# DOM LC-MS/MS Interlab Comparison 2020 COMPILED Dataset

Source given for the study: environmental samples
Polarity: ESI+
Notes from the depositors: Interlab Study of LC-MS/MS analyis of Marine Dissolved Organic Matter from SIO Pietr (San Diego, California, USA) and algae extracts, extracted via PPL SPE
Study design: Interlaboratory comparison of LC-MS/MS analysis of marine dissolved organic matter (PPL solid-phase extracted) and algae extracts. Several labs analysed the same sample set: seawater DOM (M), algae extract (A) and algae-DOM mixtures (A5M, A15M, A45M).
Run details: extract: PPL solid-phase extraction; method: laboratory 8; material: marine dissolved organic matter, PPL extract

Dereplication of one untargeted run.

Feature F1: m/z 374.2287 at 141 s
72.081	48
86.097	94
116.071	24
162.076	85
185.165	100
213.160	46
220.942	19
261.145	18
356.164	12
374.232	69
Ion C17H32N3O6+, likely [M+H]+ of C17H31N3O6; structure open.
Annotated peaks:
  374.232 precursor
  261.145 C11H21N2O5+
  213.160 C11H21N2O2+
  185.165 C10H21N2O+
  162.076 C6H12NO4+
  116.071 C5H10NO2+
  86.097 C5H12N+
  72.081 C4H10N+

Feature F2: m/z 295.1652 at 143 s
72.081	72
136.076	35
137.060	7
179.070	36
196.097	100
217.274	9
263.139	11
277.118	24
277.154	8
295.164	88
Ion C15H23N2O4+, likely [M+H]+ of C15H22N2O4; structure open. Likely class: Carboxylic acids and derivatives.
Annotated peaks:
  295.164 precursor
  277.154 C15H21N2O3+
  263.139 C14H19N2O3+
  196.097 C10H14NO3+
  179.070 C10H11O3+
  137.060 C8H9O2+
  136.076 C8H10NO+
  72.081 C4H10N+
Possible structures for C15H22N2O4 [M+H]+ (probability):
  COC(=O)C(Cc1ccc(O)cc1)NC(=O)C(N)C(C)C 0.18
  none of these 0.82

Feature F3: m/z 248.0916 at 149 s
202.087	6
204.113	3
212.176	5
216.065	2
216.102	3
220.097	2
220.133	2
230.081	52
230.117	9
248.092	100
Composition C13H14NO4+; not identified further.
Annotated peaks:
  248.092 precursor
  230.081 C13H12NO3+
  202.087 C12H12NO2+

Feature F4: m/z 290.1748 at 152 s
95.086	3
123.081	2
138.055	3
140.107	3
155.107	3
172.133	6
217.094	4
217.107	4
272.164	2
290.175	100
Composition C17H24NO3+; not identified further.
Annotated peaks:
  290.175 precursor
  272.164 C17H22NO2+
  172.133 C9H18NO2+
  155.107 C9H15O2+
  140.107 C8H14NO+
  138.055 C7H8NO2+
  123.081 C8H11O+
  95.086 C7H11+

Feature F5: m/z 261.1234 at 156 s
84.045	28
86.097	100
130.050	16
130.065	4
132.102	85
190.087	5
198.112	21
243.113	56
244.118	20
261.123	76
Composition C14H17N2O3+; not identified further.
Annotated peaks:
  261.123 precursor
  243.113 C14H15N2O2+
  190.087 C11H12NO2+
  130.050 C5H8NO3+
  86.097 C5H12N+
  84.045 C4H6NO+
